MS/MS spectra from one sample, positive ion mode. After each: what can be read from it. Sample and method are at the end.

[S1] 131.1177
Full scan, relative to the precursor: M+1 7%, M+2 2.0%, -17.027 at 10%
{46.0288, 36%} [CH4NO+ (C5H11N lost)],{58.0287, 31%} [C2H4NO+ (C4H11N lost)],{69.0699, 51%} [C5H9+ (CH6N2O lost)],{72.0808, 62%} [C4H10N+ (C2H5NO lost)],{84.0816, 12%} [C5H10N+ (CH5NO lost)],{85.0475, 13%},{85.0843, 22%},{86.0962, 84%} [C5H12N+ (CH3NO lost)],{103.0543, 36%},{114.0910, 100%} [C6H12NO+ (NH3 lost)],{131.1182, 26%} [C6H15N2O+ (precursor)]
Interpretation: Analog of C3 1 N-Acyl Cadaverine (C=CC(=O)NCCCCCN); mass difference -26.0157, -C2H2. So [M+H]+ of C6H14N2O. The link is tentative. It comes off at 5.9 min. Energy setting: 50.

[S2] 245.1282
{69.0699, 14%} [C5H9+ (C9H8N2O2 lost)],{70.0651, 19%} [C4H8N+ (C10H9NO2 lost)],{86.0963, 100%} [C5H12N+ (C9H5NO2 lost)],{114.1003, 7%},{120.0806, 9%} [C8H10N+ (C6H7NO2 lost)],{125.1359, 7%},{163.8340, 7%}
Interpretation: cyclo(L-Phe-D-Pro), O=C1NC(Cc2ccccc2)C(=O)N2CCCC12 or a close isomer (C14H16N2O2, [M+H]+). (p = 0.92). It comes off at 0.3 min. Energy setting: 50.
Chance of each structure for C14H16N2O2 [M+H]+: cyclo(L-Phe-D-Pro), O=C1NC(Cc2ccccc2)C(=O)N2CCCC12 (0.46); something else (0.54)

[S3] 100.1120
{55.0542, 30%} [C4H7+ (C2H7N lost)],{56.0495, 100%} [C3H6N+ (C3H8 lost)],{72.0804, 23%} [C4H10N+ (C2H4 lost)],{82.0651, 17%},{100.1120, 45%} [C6H14N+ (precursor)]
Interpretation: C6H14N+; most likely C6H13N as [M+H]+. No structure assigned. (p = 1.00). It comes off at 11.2 min. Energy setting: 50.
Chance of each structure for C6H13N [M+H]+: Cyclohexylamine, NC1CCCCC1 (0.21); 4-Methylpiperidine, CC1CCNCC1 (0.08); Hexamethyleneimine, C1CCCNCC1 (0.03); something else (0.68)

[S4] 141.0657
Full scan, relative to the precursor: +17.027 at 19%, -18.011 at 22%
{42.0340, 27%} [C2H4N+ (C4H5NO2 lost)],{51.9545, 26%},{74.0819, 23%},{75.0747, 25%},{81.0449, 96%} [C4H5N2+ (C2H4O2 lost)],{98.8715, 23%},{123.0557, 100%} [C6H7N2O+ (H2O lost)],{141.0665, 25%} [C6H9N2O2+ (precursor)]
Interpretation: C6H9N2O2+; most likely C6H8N2O2 as [M+H]+. No structure assigned. (p = 0.97). It comes off at 6.2 min. Energy setting: 50.
Chance of each structure for C6H8N2O2 [M+H]+: imidazole propionate, O=C(O)CCc1c[nH]cn1 (0.26); 1,5-dimethyl-1H-pyrazole-3-carboxylic-acid, Cc1cc(C(=O)O)nn1C (0.09); something else (0.65)

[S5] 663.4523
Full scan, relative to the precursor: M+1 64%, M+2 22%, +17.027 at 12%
{79.9614, 34%},{100.0225, 35%},{113.1283, 34%},{155.8141, 32%},{313.0632, 30%} [C17H14O4P+],{327.0780, 95%} [C18H16O4P+],{383.1363, 46%},{432.8985, 31%},{439.2044, 43%} [C26H32O4P+],{495.2666, 100%} [C30H40O4P+ (C12H24 lost)]
Interpretation: Ion formula C42H64O4P+; adduct and structure open. (p = 0.94). It comes off at 4.6 min. Energy setting: 50.
Chance of each structure for C42H63O4P [M+H]+: Tris(2,4-di-tert-butylphenyl)phosphate, CC(C)(C)c1ccc(OP(=O)(Oc2ccc(C(C)(C)C)cc2C(C)(C)C)Oc2ccc(C(C)(C)C)cc2C(C)(C)C)c(C(C)(C)C)c1 (0.16); something else (0.84)

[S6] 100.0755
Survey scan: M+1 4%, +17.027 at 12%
{44.0129, 4%} [CH2NO+ (C4H8 lost)],{44.0571, 3%},{55.0542, 3%} [C4H7+ (CH3NO lost)],{56.0464, 3%},{56.0493, 16%} [C3H6N+ (C2H4O lost)],{58.0287, 3%} [C2H4NO+ (C3H6 lost)],{70.0652, 4%} [C4H8N+ (CH2O lost)],{82.0652, 4%} [C5H8N+ (H2O lost)],{100.0756, 100%} [C5H10NO+ (precursor)]
Interpretation: Ion formula C5H10NO+; adduct and structure open. (p = 1.00). It comes off at 4.4 min. Energy setting: 50.

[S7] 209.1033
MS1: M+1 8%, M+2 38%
{70.0649, 100%} [C4H8N+ (C5H5N3O2 lost)],{82.0523, 22%},{83.9979, 12%},{84.0445, 37%} [C4H6NO+ (C5H7N3O lost)],{110.0713, 76%} [C5H8N3+ (C4H5NO2 lost)],{125.0714, 32%} [C6H9N2O+ (C3H4N2O lost)],{136.0870, 33%} [C7H10N3+ (C2H3NO2 lost)],{154.0743, 12%} [C7H10N2O2+•],{181.0950, 13%},{209.1037, 27%} [C9H13N4O2+ (precursor)]
Interpretation: Ion formula C9H13N4O2+; adduct and structure open. (p = 0.99). It comes off at 5.6 min. Energy setting: 50.

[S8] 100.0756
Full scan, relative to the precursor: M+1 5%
{44.0495, 4%} [C2H6N+ (C3H4O lost)],{49.0037, 3%},{55.0541, 10%} [C4H7+ (CH3NO lost)],{56.0494, 15%} [C3H6N+ (C2H4O lost)],{72.0442, 4%} [C3H6NO+ (C2H4 lost)],{94.0493, 3%},{100.0756, 100%} [C5H10NO+ (precursor)]
Interpretation: Ion formula C5H10NO+; adduct and structure open. (p = 1.00). It comes off at 11.4 min. Energy setting: 50.
Chance of each structure for C5H11NO2 [M+H-H2O]+: 5-aminopentanoate, NCCCCC(=O)O (0.15); something else (0.85)

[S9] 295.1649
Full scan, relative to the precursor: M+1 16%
{86.0964, 6%} [C5H12N+],{91.0541, 37%} [C7H7+],{119.0491, 18%} [C8H7O+ (C7H16N2O3 lost)],{136.0756, 100%} [C8H10NO+ (C7H13NO3 lost)]
Interpretation: H-Tyr-Leu-OH, CC(C)CC(NC(=O)C(N)Cc1ccc(O)cc1)C(=O)O or a close isomer (C15H22N2O4, [M+H]+). (p = 0.94). It comes off at 4.6 min. Energy setting: 50.
Chance of each structure for C15H22N2O4 [M+H]+: H-Tyr-Leu-OH, CC(C)CC(NC(=O)C(N)Cc1ccc(O)cc1)C(=O)O (0.40); H-Tyr-Ile-OH, CCC(C)C(NC(=O)C(N)Cc1ccc(O)cc1)C(=O)O (0.09); something else (0.51)

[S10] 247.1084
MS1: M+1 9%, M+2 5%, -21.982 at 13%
{70.0651, 39%} [C4H8N+ (C4H12NNaO3S lost)],{114.1276, 15%} [C7H16N+ (CH4NNaO3S lost)],{144.9930, 100%} [C3H6NaO3S+ (C5H14N2 lost)],{190.0507, 36%} [C5H13NNaO3S+ (C3H7N lost)],{247.1097, 45%} [C8H20N2NaO3S+ (precursor)]
Interpretation: Ion formula C8H20N2NaO3S+; adduct and structure open. Class: Organic sulfonic acids and derivatives. This ion alone may not settle the call. (p = 0.98). It comes off at 8.4 min. Energy setting: 50.

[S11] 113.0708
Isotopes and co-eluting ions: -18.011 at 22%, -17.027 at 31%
{44.0495, 100%} [C2H6N+ (C3H3NO lost)],{64.9589, 35%},{106.0835, 34%}
Interpretation: Ion formula C5H9N2O+; adduct and structure open. (p = 0.96). It comes off at 11.9 min. Energy setting: 50.

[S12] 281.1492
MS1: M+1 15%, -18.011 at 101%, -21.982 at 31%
{72.0807, 13%} [C4H10N+],{91.0542, 34%} [C7H7+ (C7H14N2O4 lost)],{119.0492, 24%} [C8H7O+ (C6H14N2O3 lost)],{136.0755, 100%} [C8H10NO+ (C6H11NO3 lost)],{192.2247, 7%}
Interpretation: Ion formula C14H21N2O4+; adduct and structure open. Class: Carboxylic acids and derivatives. (p = 1.00). It comes off at 6.1 min. Energy setting: 50.

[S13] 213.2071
{58.0651, 62%} [C3H8N+ (C8H17N3 lost)],{72.0810, 30%} [C4H10N+ (C7H15N3 lost)],{84.0808, 48%} [C5H10N+ (C6H15N3 lost)],{85.0764, 34%} [C4H9N2+ (C7H16N2 lost)],{86.0963, 27%} [C5H12N+ (C6H13N3 lost)],{112.1122, 100%} [C7H14N+ (C4H11N3 lost)],{129.1375, 32%}
Interpretation: Ion formula C11H25N4+; adduct and structure open. (p = 0.99). It comes off at 12.4 min. Energy setting: 50.

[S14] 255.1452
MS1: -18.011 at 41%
{72.0805, 40%} [C4H10N+ (C7H9N3O3 lost)],{86.0964, 62%} [C5H12N+ (C6H7N3O3 lost)],{110.0715, 100%} [C5H8N3+ (C6H11NO3 lost)],{156.0769, 64%} [C6H10N3O2+ (C5H9NO lost)]
Interpretation: C11H19N4O3+; most likely C11H18N4O3 as [M+H]+. No structure assigned. Class: Carboxylic acids and derivatives. (p = 0.92). It comes off at 11.5 min. Energy setting: 50.

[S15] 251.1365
{81.0447, 6%} [C4H5N2+ (C7H15NaO3 lost)],{82.0523, 14%},{83.0603, 7%} [C4H7N2+ (C7H13NaO3 lost)],{86.0964, 22%} [C5H12N+ (C6H8NNaO3 lost)],{93.0450, 5%} [C5H5N2+ (C6H15NaO3 lost)],{95.0603, 6%} [C5H7N2+ (C6H13NaO3 lost)],{110.0712, 100%},{166.0611, 11%},{178.1338, 23%},{223.1564, 6%},{234.1239, 3%}
Interpretation: Ion formula C11H20N2NaO3+; adduct and structure open. This ion alone may not settle the call. (p = 0.94). It comes off at 4.3 min. Energy setting: 50.

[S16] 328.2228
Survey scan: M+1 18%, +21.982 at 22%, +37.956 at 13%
{70.0652, 100%} [C4H8N+],{86.0965, 38%} [C5H12N+],{140.0434, 34%},{218.0376, 32%}
Interpretation: Ion formula C16H30N3O4+; adduct and structure open. (p = 0.90). It comes off at 3.4 min. Energy setting: 50.
Chance of each structure for C16H29N3O4 [M+H]+: Diprotin B, CC(C)CC(NC(=O)C1CCCN1C(=O)C(N)C(C)C)C(=O)O (0.08); CCC(C)C(NC(=O)C1CCCN1C(=O)C(N)C(C)C)C(=O)O (0.07); CNC(C(=O)N1CCCC1C(=O)NC(C(=O)O)C(C)C)C(C)C (in silico) (0.05); Leu-Pro-Val, CC(C)CC(N)C(=O)N1CCCC1C(=O)NC(C(=O)O)C(C)C (0.04); something else (0.76)

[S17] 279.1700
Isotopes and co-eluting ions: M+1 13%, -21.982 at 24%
{86.0964, 6%} [C5H12N+ (C10H11NO3 lost)],{103.0543, 6%} [C8H7+ (C7H16N2O3 lost)],{120.0807, 100%} [C8H10N+ (C7H13NO3 lost)]
Interpretation: H-Ile-Phe, CCC(C)C(N)C(=O)NC(Cc1ccccc1)C(=O)O or a close isomer (C15H22N2O3, [M+H]+). Class: Carboxylic acids and derivatives. (p = 0.96). It comes off at 2.2 min. Energy setting: 50.
Chance of each structure for C15H22N2O3 [M+H]+: H-Phe-Leu-OH, CC(C)CC(NC(=O)C(N)Cc1ccccc1)C(=O)O (0.13); H-Ile-Phe, CCC(C)C(N)C(=O)NC(Cc1ccccc1)C(=O)O (0.04); Phenylalanylisoleucine, CCC(C)C(NC(=O)C(N)Cc1ccccc1)C(=O)O (0.04); something else (0.79)

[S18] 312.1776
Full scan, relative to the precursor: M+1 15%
{70.0651, 100%} [C4H8N+],{97.8799, 39%},{100.8709, 44%},{110.0720, 80%} [C5H8N3+],{175.1190, 76%} [C6H15N4O2+ (C6H7N3O lost)],{187.8977, 43%}
Interpretation: C12H22N7O3+; most likely C12H21N7O3 as [M+H]+. No structure assigned. Class: Carboxylic acids and derivatives. (p = 0.95). It comes off at 12.4 min. Energy setting: 50.
Chance of each structure for C12H21N7O3 [M+H]+: histidylarginine, NC(N)=NCCCC(NC(=O)C(N)Cc1cnc[nH]1)C(=O)O (0.16); arginylhistidine, N=C(N)NCCCC(N)C(=O)NC(Cc1cnc[nH]1)C(=O)O (0.15); NC(N)=NCCCC(N)C(=O)n1cnc(CC(N)C(=O)O)c1 (0.04); something else (0.65)

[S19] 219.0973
{56.0498, 59%} [C3H6N+ (C5H9NO5 lost)],{60.0443, 64%} [C2H6NO+ (C6H9NO4 lost)],{72.0810, 36%} [C4H10N+ (C4H5NO5 lost)],{74.0603, 100%} [C3H8NO+ (C5H7NO4 lost)],{86.0968, 96%} [C5H12N+ (C3H3NO5 lost)],{119.0186, 34%},{132.1020, 31%} [C6H14NO2+ (C2HNO3 lost)]
Interpretation: C8H15N2O5+; most likely C8H14N2O5 as [M+H]+. No structure assigned. (p = 0.95). It comes off at 11.4 min. Energy setting: 50.

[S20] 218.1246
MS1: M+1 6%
{60.0556, 45%},{70.0650, 100%} [C4H8N+ (C3H8N4O3 lost)],{72.0809, 25%} [C4H10N+ (C3H6N4O3 lost)],{84.0810, 19%} [C5H10N+ (C2H6N4O3 lost)],{107.9774, 14%},{116.0708, 31%} [C5H10NO2+ (C2H6N4O lost)],{175.1191, 73%} [C6H15N4O2+ (HNCO lost)]
Interpretation: C7H16N5O3+; most likely C7H15N5O3 as [M+H]+. No structure assigned. Class: Carboxylic acids and derivatives. (p = 0.99). It comes off at 10.9 min. Energy setting: 50.
Chance of each structure for C7H15N5O3 [M+H]+: carbamoyl 2-amino-5-(diaminomethylideneamino)pentanoate, NC(=O)OC(=O)C(N)CCCN=C(N)N (0.13); NC(=O)NC(CCCN=C(N)N)C(=O)O (0.09); something else (0.78)

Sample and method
Source: Escherichia coli
MS platform: Thermo Orbitrap Exploris 240
Sample metadata: strain: clinical isolate; material: culture supernatant; dose: 4x MIC; time: 4 h
Data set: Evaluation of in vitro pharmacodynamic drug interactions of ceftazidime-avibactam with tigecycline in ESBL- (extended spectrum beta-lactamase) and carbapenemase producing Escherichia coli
